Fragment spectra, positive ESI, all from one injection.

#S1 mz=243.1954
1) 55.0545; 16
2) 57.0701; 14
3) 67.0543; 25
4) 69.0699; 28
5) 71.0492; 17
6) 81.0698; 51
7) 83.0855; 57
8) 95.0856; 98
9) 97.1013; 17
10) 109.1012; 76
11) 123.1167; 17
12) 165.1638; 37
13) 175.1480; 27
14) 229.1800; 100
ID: Ion C14H27O3+, likely [M+H]+ of C14H26O3; structure open. (p = 0.97). Eluted at 4.9 min.
Peaks:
- 55.0545 = C4H7+ (loss of C10H20O3)
- 57.0701 = C4H9+ (loss of C10H18O3)
- 67.0543 = C5H7+ (loss of C9H20O3)
- 69.0699 = C5H9+ (loss of C9H18O3)
- 71.0492 = C4H7O+ (loss of C10H20O2)
- 81.0698 = C6H9+ (loss of C8H18O3)
- 83.0855 = C6H11+ (loss of C8H16O3)
- 95.0856 = C7H11+ (loss of C7H16O3)
- 97.1013 = C7H13+ (loss of C7H14O3)
- 109.1012 = C8H13+ (loss of C6H14O3)
- 123.1167 = C9H15+ (loss of C5H12O3)
- 165.1638 = C12H21+ (loss of C2H6O3)
- 175.1480 = C13H19+ (loss of CH8O3)
- 229.1800 = C13H25O3+ (loss of CH2)
Possible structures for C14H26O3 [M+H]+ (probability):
- methyl 11-oxotridecanoate, CCC(=O)CCCCCCCCCC(=O)OC, p=0.14
- none of these, p=0.86

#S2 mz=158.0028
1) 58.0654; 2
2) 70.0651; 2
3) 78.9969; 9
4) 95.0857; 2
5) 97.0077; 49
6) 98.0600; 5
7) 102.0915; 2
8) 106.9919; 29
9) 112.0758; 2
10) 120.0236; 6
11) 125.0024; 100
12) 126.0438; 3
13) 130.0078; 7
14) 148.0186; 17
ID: No annotation. Eluted at 4.9 min.

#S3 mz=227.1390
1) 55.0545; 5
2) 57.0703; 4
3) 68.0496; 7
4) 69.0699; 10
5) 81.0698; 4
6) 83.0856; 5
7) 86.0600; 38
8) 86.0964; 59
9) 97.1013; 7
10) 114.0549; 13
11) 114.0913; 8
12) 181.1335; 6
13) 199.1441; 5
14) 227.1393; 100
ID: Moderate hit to cyclo(L-Leu-L-4-Hyp), CC(C)CC1NC(=O)C2CC(O)CN2C1=O; C11H18N2O3 as [M+H]+. The formula is firmer than the structure. Belongs to Organic acids and derivatives / Carboxylic acids and derivatives. Eluted at 4.9 min.
Peaks:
- 68.0496 = C4H6N+ (loss of C7H13NO3)
- 86.0600 = C4H8NO+ (loss of C7H11NO2)
- 86.0964 = C5H12N+ (loss of C6H7NO3)
- 114.0549 = C5H8NO2+ (loss of C6H11NO)
- 114.0913 = C6H12NO+ (loss of C5H7NO2)
- 181.1335 = C10H17N2O+ (loss of CH2O2)
- 199.1441 = C10H19N2O2+ (loss of CO)
- 227.1393 = C11H19N2O3+ (precursor)

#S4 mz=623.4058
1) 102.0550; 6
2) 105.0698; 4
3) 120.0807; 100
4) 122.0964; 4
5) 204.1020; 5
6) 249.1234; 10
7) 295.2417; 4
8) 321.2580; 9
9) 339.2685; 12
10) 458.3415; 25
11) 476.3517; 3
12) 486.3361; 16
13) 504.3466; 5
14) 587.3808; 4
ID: The ion is C37H55N2O6+. Class: Steroids and steroid derivatives. (p = 0.99). Eluted at 4.9 min.
Peaks:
- 102.0550 = C4H8NO2+
- 120.0807 = C8H10N+
- 122.0964 = C8H12N+
- 204.1020 = C12H14NO2+
- 249.1234 = C13H17N2O3+
- 321.2580 = C24H33+
- 339.2685 = C24H35O+
- 458.3415 = C32H44NO+ (loss of C5H11NO5)
- 486.3361 = C33H44NO2+ (loss of C4H11NO4)
- 504.3466 = C33H46NO3+ (loss of C4H9NO3)

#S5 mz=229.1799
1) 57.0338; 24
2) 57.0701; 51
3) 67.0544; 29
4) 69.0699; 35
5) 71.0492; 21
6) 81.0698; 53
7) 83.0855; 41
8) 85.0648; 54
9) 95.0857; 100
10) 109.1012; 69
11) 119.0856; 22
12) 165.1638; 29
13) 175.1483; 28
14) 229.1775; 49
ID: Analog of 12-Hydroxy lauric acid (O=C(O)CCCCCCCCCCCO); mass difference +12.0000, +C. (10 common, 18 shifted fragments) So [M+H]+ of C13H24O3. The link is tentative. Eluted at 4.9 min.
Peaks:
- 57.0338 = C3H5O+ (loss of C10H20O2)
- 57.0701 = C4H9+ (loss of C9H16O3)
- 67.0544 = C5H7+ (loss of C8H18O3)
- 69.0699 = C5H9+ (loss of C8H16O3)
- 71.0492 = C4H7O+ (loss of C9H18O2)
- 81.0698 = C6H9+ (loss of C7H16O3)
- 83.0855 = C6H11+ (loss of C7H14O3)
- 85.0648 = C5H9O+ (loss of C8H16O2)
- 95.0857 = C7H11+ (loss of C6H14O3)
- 109.1012 = C8H13+ (loss of C5H12O3)
- 119.0856 = C9H11+ (loss of C4H14O3)
- 175.1483 = C13H19+ (loss of 3 H2O)
- 229.1775 = C13H25O3+ (precursor)

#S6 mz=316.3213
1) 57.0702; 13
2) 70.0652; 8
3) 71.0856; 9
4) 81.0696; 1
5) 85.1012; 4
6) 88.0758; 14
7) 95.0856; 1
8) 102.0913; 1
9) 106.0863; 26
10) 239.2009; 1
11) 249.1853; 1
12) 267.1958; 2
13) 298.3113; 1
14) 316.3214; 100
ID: The ion is C19H42NO2+. (p = 1.00). Eluted at 4.9 min.
Peaks:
- 57.0702 = C4H9+
- 71.0856 = C5H11+
- 85.1012 = C6H13+
- 316.3214 = C19H42NO2+ (precursor)

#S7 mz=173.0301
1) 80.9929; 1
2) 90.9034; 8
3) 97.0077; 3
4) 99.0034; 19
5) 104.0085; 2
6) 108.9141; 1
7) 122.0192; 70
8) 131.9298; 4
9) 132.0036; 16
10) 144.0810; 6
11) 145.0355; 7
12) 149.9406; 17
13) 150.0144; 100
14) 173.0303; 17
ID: Unknown. Eluted at 4.9 min.

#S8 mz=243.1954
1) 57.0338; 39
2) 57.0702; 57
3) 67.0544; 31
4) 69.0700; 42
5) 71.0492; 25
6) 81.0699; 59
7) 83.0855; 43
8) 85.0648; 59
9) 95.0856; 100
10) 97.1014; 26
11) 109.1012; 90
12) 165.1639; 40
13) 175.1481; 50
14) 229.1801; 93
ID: Ion C14H27O3+, likely [M+H]+ of C14H26O3; structure open. (p = 0.97). Eluted at 5.0 min.
Peaks:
- 57.0338 = C3H5O+ (loss of C11H22O2)
- 57.0702 = C4H9+ (loss of C10H18O3)
- 67.0544 = C5H7+ (loss of C9H20O3)
- 69.0700 = C5H9+ (loss of C9H18O3)
- 71.0492 = C4H7O+ (loss of C10H20O2)
- 81.0699 = C6H9+ (loss of C8H18O3)
- 83.0855 = C6H11+ (loss of C8H16O3)
- 85.0648 = C5H9O+ (loss of C9H18O2)
- 95.0856 = C7H11+ (loss of C7H16O3)
- 97.1014 = C7H13+ (loss of C7H14O3)
- 109.1012 = C8H13+ (loss of C6H14O3)
- 165.1639 = C12H21+ (loss of C2H6O3)
- 175.1481 = C13H19+ (loss of CH8O3)
- 229.1801 = C13H25O3+ (loss of CH2)
Possible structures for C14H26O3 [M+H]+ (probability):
- methyl 11-oxotridecanoate, CCC(=O)CCCCCCCCCC(=O)OC, p=0.14
- none of these, p=0.86

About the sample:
Source given for the study: community of bacterial strains
Instrument: Q Exactive Plus
Medium: marine broth
Method: Q Exactive Plus, C18, positive mode
Material: bacterial culture ethyl acetate extract
Setting: sponge inner cup
Extract: ethyl acetate
Title: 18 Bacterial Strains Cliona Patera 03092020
Keywords: bacteria, marine, cliona patera
Accession: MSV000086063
